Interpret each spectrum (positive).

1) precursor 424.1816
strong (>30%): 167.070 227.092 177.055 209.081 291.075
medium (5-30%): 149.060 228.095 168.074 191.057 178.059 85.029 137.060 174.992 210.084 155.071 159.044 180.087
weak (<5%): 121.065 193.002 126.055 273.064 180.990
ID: The ion is C17H30NO11+. (p = 1.00). RT 21 s.
Fragment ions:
  m/z 85.029 C4H5O2+
  m/z 121.065 C8H9O+
  m/z 137.060 C8H9O2+
  m/z 149.060 C9H9O2+
  m/z 155.071 C8H11O3+
  m/z 159.044 C10H7O2+
  m/z 167.070 C9H11O3+
  m/z 177.055 C10H9O3+
  m/z 180.087 C6H14NO5+
  m/z 191.057 C7H11O6+
  m/z 209.081 C11H13O4+
  m/z 227.092 C11H15O5+

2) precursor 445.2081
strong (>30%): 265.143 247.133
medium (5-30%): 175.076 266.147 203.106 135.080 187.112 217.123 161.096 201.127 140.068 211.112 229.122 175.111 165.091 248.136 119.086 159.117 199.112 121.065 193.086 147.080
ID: Ion C21H33O10+, likely [M+H]+ of C21H32O10; structure open. (p = 0.97). RT 87 s.
Fragment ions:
  m/z 119.086 C9H11+
  m/z 121.065 C8H9O+
  m/z 147.080 C10H11O+
  m/z 159.117 C12H15+
  m/z 161.096 C11H13O+
  m/z 165.091 C10H13O2+
  m/z 175.076 C11H11O2+
  m/z 175.111 C12H15O+
  m/z 187.112 C13H15O+
  m/z 193.086 C11H13O3+
  m/z 199.112 C14H15O+
  m/z 201.127 C14H17O+
  m/z 203.106 C13H15O2+
  m/z 211.112 C15H15O+
  m/z 217.123 C14H17O2+
  m/z 229.122 C15H17O2+
  m/z 247.133 C15H19O3+
  m/z 265.143 C15H21O4+
Ranked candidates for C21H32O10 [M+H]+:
  46% dihydrophaseic acid 4-O-glucoside, CC(C=CC1(O)C2(C)COC1(C)CC(OC1OC(CO)C(O)C(O)C1O)C2)=CC(=O)O
  5% CC1C2(OC3OC(CO)C(O)C(O)C3O)CC34CC(=O)OC3(CC(O)C4C)C1(C)CO2
  49% other

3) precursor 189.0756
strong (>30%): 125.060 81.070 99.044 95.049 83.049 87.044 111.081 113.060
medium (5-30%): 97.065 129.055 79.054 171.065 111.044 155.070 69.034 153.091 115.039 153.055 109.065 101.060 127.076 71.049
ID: The ion is C8H13O5+. (p = 0.99). RT 32 s.
Fragment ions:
  m/z 69.034 C4H5O+
  m/z 71.049 C4H7O+
  m/z 79.054 C6H7+
  m/z 81.070 C6H9+
  m/z 83.049 C5H7O+
  m/z 87.044 C4H7O2+
  m/z 95.049 C6H7O+
  m/z 97.065 C6H9O+
  m/z 99.044 C5H7O2+
  m/z 101.060 C5H9O2+
  m/z 109.065 C7H9O+
  m/z 111.044 C6H7O2+
  m/z 111.081 C7H11O+
  m/z 113.060 C6H9O2+
  m/z 115.039 C5H7O3+
  m/z 125.060 C7H9O2+
  m/z 127.076 C7H11O2+
  m/z 129.055 C6H9O3+
  m/z 153.055 C8H9O3+
  m/z 171.065 C8H11O4+

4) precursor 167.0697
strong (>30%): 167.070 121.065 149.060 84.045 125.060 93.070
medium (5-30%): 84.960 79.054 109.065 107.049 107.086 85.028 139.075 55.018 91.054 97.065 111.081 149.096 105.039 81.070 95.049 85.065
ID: The ion is C9H11O3+. (p = 0.99). RT 38 s.
Fragment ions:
  m/z 55.018 C3H3O+
  m/z 79.054 C6H7+
  m/z 81.070 C6H9+
  m/z 85.028 C4H5O2+
  m/z 85.065 C5H9O+
  m/z 91.054 C7H7+
  m/z 93.070 C7H9+
  m/z 95.049 C6H7O+
  m/z 97.065 C6H9O+
  m/z 107.049 C7H7O+
  m/z 109.065 C7H9O+
  m/z 111.081 C7H11O+
  m/z 121.065 C8H9O+
  m/z 125.060 C7H9O2+
  m/z 139.075 C8H11O2+
  m/z 149.060 C9H9O2+
  m/z 167.070 precursor

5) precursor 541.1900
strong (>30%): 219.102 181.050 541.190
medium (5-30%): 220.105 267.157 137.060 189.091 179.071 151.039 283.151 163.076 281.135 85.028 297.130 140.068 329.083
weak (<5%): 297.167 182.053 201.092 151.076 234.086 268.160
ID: Ion C23H34NaO13+, likely [M+Na]+ of C23H34O13; structure open. (p = 0.96). RT 118 s.
Fragment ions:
  m/z 85.028 C4H5O2+
  m/z 137.060 C8H9O2+
  m/z 151.039 C8H7O3+
  m/z 151.076 C9H11O2+
  m/z 163.076 C10H11O2+
  m/z 179.071 C10H11O3+
  m/z 181.050 C9H9O4+
  m/z 189.091 C12H13O2+
  m/z 201.092 C13H13O2+
  m/z 219.102 C13H15O3+
  m/z 267.157 C13H24NaO4+
  m/z 281.135 C13H22NaO5+
  m/z 283.151 C13H24NaO5+
  m/z 297.130 C13H22NaO6+
  m/z 297.167 C14H26NaO5+
  m/z 329.083 C12H18NaO9+
  m/z 541.190 precursor

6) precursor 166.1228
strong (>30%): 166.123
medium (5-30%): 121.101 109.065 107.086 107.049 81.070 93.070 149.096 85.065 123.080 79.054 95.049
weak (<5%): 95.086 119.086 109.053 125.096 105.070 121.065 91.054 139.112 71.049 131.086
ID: The ion is C10H16NO+. (p = 1.00). RT 115 s.
Fragment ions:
  m/z 71.049 C4H7O+
  m/z 79.054 C6H7+
  m/z 81.070 C6H9+
  m/z 85.065 C5H9O+
  m/z 91.054 C7H7+
  m/z 93.070 C7H9+
  m/z 95.049 C6H7O+
  m/z 95.086 C7H11+
  m/z 105.070 C8H9+
  m/z 107.049 C7H7O+
  m/z 107.086 C8H11+
  m/z 109.065 C7H9O+
  m/z 119.086 C9H11+
  m/z 121.065 C8H9O+
  m/z 131.086 C10H11+
  m/z 139.112 C9H15O+
  m/z 166.123 precursor

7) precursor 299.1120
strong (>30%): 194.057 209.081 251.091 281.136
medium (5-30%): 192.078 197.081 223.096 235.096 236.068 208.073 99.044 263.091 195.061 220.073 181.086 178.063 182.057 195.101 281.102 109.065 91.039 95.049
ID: The ion is C14H19O7+. (p = 0.98). RT 97 s.
Fragment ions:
  m/z 91.039 C3H7O3+
  m/z 95.049 C6H7O+
  m/z 99.044 C5H7O2+
  m/z 109.065 C7H9O+
  m/z 181.086 C10H13O3+
  m/z 195.101 C11H15O3+
  m/z 197.081 C10H13O4+
  m/z 209.081 C11H13O4+
  m/z 223.096 C12H15O4+
  m/z 235.096 C13H15O4+
  m/z 251.091 C13H15O5+
  m/z 263.091 C14H15O5+
  m/z 281.102 C14H17O6+

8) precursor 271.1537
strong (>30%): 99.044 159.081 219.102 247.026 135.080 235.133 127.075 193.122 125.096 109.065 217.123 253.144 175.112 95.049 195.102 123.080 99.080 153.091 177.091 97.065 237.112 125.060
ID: The ion is C14H23O5+. Another ion of the same compound would help confirm this. (p = 0.98). RT 116 s.
Fragment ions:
  m/z 95.049 C6H7O+
  m/z 97.065 C6H9O+
  m/z 99.044 C5H7O2+
  m/z 99.080 C6H11O+
  m/z 109.065 C7H9O+
  m/z 125.060 C7H9O2+
  m/z 127.075 C7H11O2+
  m/z 153.091 C9H13O2+
  m/z 159.081 C11H11O+
  m/z 175.112 C12H15O+
  m/z 177.091 C11H13O2+
  m/z 193.122 C12H17O2+
  m/z 195.102 C11H15O3+
  m/z 217.123 C14H17O2+
  m/z 219.102 C13H15O3+
  m/z 235.133 C14H19O3+
  m/z 237.112 C13H17O4+
  m/z 253.144 C14H21O4+

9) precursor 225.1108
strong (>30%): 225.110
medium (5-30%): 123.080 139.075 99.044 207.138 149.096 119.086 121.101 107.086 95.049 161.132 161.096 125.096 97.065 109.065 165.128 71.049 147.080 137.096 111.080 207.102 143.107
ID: The ion is C12H17O4+. Another ion of the same compound would help confirm this. (p = 0.95). RT 113 s.
Fragment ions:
  m/z 71.049 C4H7O+
  m/z 95.049 C6H7O+
  m/z 97.065 C6H9O+
  m/z 99.044 C5H7O2+
  m/z 107.086 C8H11+
  m/z 109.065 C7H9O+
  m/z 111.080 C7H11O+
  m/z 119.086 C9H11+
  m/z 137.096 C9H13O+
  m/z 139.075 C8H11O2+
  m/z 143.107 C8H15O2+
  m/z 147.080 C10H11O+
  m/z 161.096 C11H13O+
  m/z 207.102 C12H15O3+
  m/z 225.110 precursor

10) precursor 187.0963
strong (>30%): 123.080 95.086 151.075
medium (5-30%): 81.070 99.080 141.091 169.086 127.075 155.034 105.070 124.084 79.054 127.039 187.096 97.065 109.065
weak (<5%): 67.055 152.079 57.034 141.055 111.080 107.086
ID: Level 3: related to the [M+H]+ ion of Azelaic acid, O=C(O)CCCCCCCC(=O)O, with -H2 (-2.0157 Da). (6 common, 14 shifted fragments) So [M+H]+ of C9H14O4. Treat the relationship as a lead only. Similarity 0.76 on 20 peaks. RT 77 s.
Fragment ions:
  m/z 57.034 C3H5O+
  m/z 67.055 C5H7+
  m/z 79.054 C6H7+
  m/z 81.070 C6H9+
  m/z 95.086 C7H11+
  m/z 99.080 C6H11O+
  m/z 105.070 C8H9+
  m/z 107.086 C8H11+
  m/z 109.065 C7H9O+
  m/z 111.080 C7H11O+
  m/z 141.091 C8H13O2+
  m/z 151.075 C9H11O2+
  m/z 169.086 C9H13O3+
  m/z 187.096 precursor

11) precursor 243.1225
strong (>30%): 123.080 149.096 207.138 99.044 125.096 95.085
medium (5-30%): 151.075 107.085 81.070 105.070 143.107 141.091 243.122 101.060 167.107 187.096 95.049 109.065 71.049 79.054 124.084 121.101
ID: The ion is C12H19O5+. (p = 0.99). RT 106 s.
Fragment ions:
  m/z 71.049 C4H7O+
  m/z 79.054 C6H7+
  m/z 81.070 C6H9+
  m/z 95.049 C6H7O+
  m/z 95.085 C7H11+
  m/z 99.044 C5H7O2+
  m/z 101.060 C5H9O2+
  m/z 105.070 C8H9+
  m/z 107.085 C8H11+
  m/z 109.065 C7H9O+
  m/z 141.091 C8H13O2+
  m/z 143.107 C8H15O2+
  m/z 151.075 C9H11O2+
  m/z 167.107 C10H15O2+
  m/z 187.096 C9H15O4+
  m/z 243.122 precursor

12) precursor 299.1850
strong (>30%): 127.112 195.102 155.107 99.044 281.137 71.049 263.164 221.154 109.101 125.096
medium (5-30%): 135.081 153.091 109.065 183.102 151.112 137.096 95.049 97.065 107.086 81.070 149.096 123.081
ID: The ion is C16H27O5+. Another ion of the same compound would help confirm this. (p = 0.95). RT 120 s.
Fragment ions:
  m/z 71.049 C4H7O+
  m/z 81.070 C6H9+
  m/z 95.049 C6H7O+
  m/z 97.065 C6H9O+
  m/z 99.044 C5H7O2+
  m/z 107.086 C8H11+
  m/z 109.065 C7H9O+
  m/z 109.101 C8H13+
  m/z 127.112 C8H15O+
  m/z 137.096 C9H13O+
  m/z 151.112 C10H15O+
  m/z 153.091 C9H13O2+
  m/z 155.107 C9H15O2+
  m/z 183.102 C10H15O3+
  m/z 195.102 C11H15O3+
  m/z 221.154 C14H21O2+
  m/z 263.164 C16H23O3+

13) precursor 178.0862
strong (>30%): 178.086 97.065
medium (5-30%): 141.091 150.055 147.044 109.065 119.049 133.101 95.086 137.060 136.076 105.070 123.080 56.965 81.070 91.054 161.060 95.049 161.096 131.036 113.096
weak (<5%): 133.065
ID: The ion is C10H12NO2+. (p = 0.99). RT 43 s.
Fragment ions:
  m/z 81.070 C6H9+
  m/z 91.054 C7H7+
  m/z 95.049 C6H7O+
  m/z 95.086 C7H11+
  m/z 97.065 C6H9O+
  m/z 105.070 C8H9+
  m/z 109.065 C7H9O+
  m/z 119.049 C8H7O+
  m/z 133.065 C9H9O+
  m/z 136.076 C8H10NO+
  m/z 137.060 C8H9O2+
  m/z 147.044 C9H7O2+
  m/z 150.055 C8H8NO2+
  m/z 161.060 C10H9O2+
  m/z 178.086 precursor

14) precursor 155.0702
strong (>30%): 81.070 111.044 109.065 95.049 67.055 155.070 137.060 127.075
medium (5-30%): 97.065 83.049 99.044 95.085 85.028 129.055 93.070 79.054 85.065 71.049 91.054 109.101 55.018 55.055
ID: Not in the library, but it fragments like 2-(hydroxymethyl)benzoic acid (O=C(O)c1ccccc1CO) offset by +2.0157 = +H2. (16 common, 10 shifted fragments) Ion C8H11O3+, neutral C8H10O3. Treat the relationship as a lead only. RT 68 s.
Fragment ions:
  m/z 55.018 C3H3O+
  m/z 55.055 C4H7+
  m/z 67.055 C5H7+
  m/z 71.049 C4H7O+
  m/z 79.054 C6H7+
  m/z 81.070 C6H9+
  m/z 83.049 C5H7O+
  m/z 85.028 C4H5O2+
  m/z 85.065 C5H9O+
  m/z 91.054 C7H7+
  m/z 93.070 C7H9+
  m/z 95.049 C6H7O+
  m/z 97.065 C6H9O+
  m/z 99.044 C5H7O2+
  m/z 109.065 C7H9O+
  m/z 111.044 C6H7O2+
  m/z 127.075 C7H11O2+
  m/z 137.060 C8H9O2+
  m/z 155.070 precursor

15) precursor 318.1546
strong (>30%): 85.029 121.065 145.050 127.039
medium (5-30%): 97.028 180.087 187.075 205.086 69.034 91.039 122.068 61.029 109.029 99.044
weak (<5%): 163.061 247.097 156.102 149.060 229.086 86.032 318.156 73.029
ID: The ion is C14H24NO7+. (p = 1.00). RT 33 s.
Fragment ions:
  m/z 61.029 C2H5O2+
  m/z 69.034 C4H5O+
  m/z 85.029 C4H5O2+
  m/z 91.039 C3H7O3+
  m/z 97.028 C5H5O2+
  m/z 99.044 C5H7O2+
  m/z 109.029 C6H5O2+
  m/z 121.065 C8H9O+
  m/z 127.039 C6H7O3+
  m/z 145.050 C6H9O4+
  m/z 149.060 C9H9O2+
  m/z 156.102 C8H14NO2+
  m/z 163.061 C6H11O5+
  m/z 180.087 C6H14NO5+
  m/z 187.075 C12H11O2+
  m/z 205.086 C12H13O3+
  m/z 229.086 C14H13O3+
  m/z 247.097 C14H15O4+
  m/z 318.156 precursor

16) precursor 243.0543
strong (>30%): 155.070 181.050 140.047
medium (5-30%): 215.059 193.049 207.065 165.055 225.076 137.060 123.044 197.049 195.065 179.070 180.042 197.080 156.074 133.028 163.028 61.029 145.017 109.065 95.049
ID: The ion is best explained as C8H11N4O3S+. RT 66 s.
Fragment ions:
  m/z 61.029 C2H5O2+
  m/z 95.049 C6H7O+
  m/z 180.042 C7H6N3O3+
  m/z 197.049 C7H9N4OS+
  m/z 215.059 C7H11N4O2S+

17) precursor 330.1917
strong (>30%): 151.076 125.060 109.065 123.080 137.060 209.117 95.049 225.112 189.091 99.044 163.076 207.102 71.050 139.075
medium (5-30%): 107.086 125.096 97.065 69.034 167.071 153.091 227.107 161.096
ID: Ion C16H28NO6+, likely [M+NH4]+ of C16H24O6; structure open. (p = 0.95). RT 109 s.
Fragment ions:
  m/z 69.034 C4H5O+
  m/z 71.050 C4H7O+
  m/z 95.049 C6H7O+
  m/z 97.065 C6H9O+
  m/z 99.044 C5H7O2+
  m/z 107.086 C8H11+
  m/z 109.065 C7H9O+
  m/z 125.060 C7H9O2+
  m/z 137.060 C8H9O2+
  m/z 139.075 C8H11O2+
  m/z 151.076 C9H11O2+
  m/z 153.091 C9H13O2+
  m/z 161.096 C11H13O+
  m/z 163.076 C10H11O2+
  m/z 167.071 C9H11O3+
  m/z 209.117 C12H17O3+
  m/z 225.112 C12H17O4+
  m/z 227.107 C15H15O2+
Ranked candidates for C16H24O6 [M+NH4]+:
  10% CC(C)(O)C1CC23OC2C2OC(C)(C)C(O)CC24OC4C3O1
  90% other

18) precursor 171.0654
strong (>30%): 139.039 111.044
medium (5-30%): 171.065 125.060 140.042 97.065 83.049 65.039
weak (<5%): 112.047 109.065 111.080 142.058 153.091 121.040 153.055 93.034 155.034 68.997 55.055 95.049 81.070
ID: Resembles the [M+H]+ spectrum of 2,6-Dimethoxy-4-methylphenol (COc1cc(C)cc(OC)c1O, m/z 169.0859); the precursor differs by +O -CH2. (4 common, 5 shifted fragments) Formula C8H10O4, [M+H]+. Treat the relationship as a lead only. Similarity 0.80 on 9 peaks. RT 49 s.
Fragment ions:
  m/z 65.039 C5H5+
  m/z 81.070 C6H9+
  m/z 83.049 C5H7O+
  m/z 93.034 C6H5O+
  m/z 95.049 C6H7O+
  m/z 109.065 C7H9O+
  m/z 111.044 C6H7O2+
  m/z 139.039 C7H7O3+
  m/z 171.065 precursor

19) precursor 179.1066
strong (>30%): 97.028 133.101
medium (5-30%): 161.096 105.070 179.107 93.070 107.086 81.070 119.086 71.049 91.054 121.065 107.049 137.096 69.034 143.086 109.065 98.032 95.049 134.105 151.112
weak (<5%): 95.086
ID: The ion is C11H15O2+. (p = 1.00). RT 125 s.
Fragment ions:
  m/z 69.034 C4H5O+
  m/z 71.049 C4H7O+
  m/z 81.070 C6H9+
  m/z 91.054 C7H7+
  m/z 93.070 C7H9+
  m/z 95.049 C6H7O+
  m/z 95.086 C7H11+
  m/z 97.028 C5H5O2+
  m/z 105.070 C8H9+
  m/z 107.049 C7H7O+
  m/z 107.086 C8H11+
  m/z 109.065 C7H9O+
  m/z 119.086 C9H11+
  m/z 121.065 C8H9O+
  m/z 137.096 C9H13O+
  m/z 143.086 C11H11+
  m/z 151.112 C10H15O+
  m/z 161.096 C11H13O+
  m/z 179.107 precursor

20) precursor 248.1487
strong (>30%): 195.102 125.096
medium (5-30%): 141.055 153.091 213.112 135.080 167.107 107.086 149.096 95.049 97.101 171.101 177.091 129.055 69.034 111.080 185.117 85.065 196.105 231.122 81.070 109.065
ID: Ion C11H22NO5+, likely [M+NH4]+ of C11H18O5; structure open. (p = 0.99). RT 71 s.
Fragment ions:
  m/z 69.034 C4H5O+
  m/z 81.070 C6H9+
  m/z 85.065 C5H9O+
  m/z 95.049 C6H7O+
  m/z 97.101 C7H13+
  m/z 107.086 C8H11+
  m/z 109.065 C7H9O+
  m/z 111.080 C7H11O+
  m/z 129.055 C6H9O3+
  m/z 153.091 C9H13O2+
  m/z 167.107 C10H15O2+
  m/z 171.101 C9H15O3+
  m/z 177.091 C11H13O2+
  m/z 185.117 C10H17O3+
  m/z 195.102 C11H15O3+
  m/z 213.112 C11H17O4+
  m/z 231.122 C11H19O5+

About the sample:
Sample origin: Homo sapiens
Mass spectrometer: Q Exactive
Run details: time: day 3; extract: ethanol-water (9:1); material: oral cavity swab; method: C18 reverse phase, positive ESI, Q Exactive
Tags: SEED, untargeted metabolomics, fecal
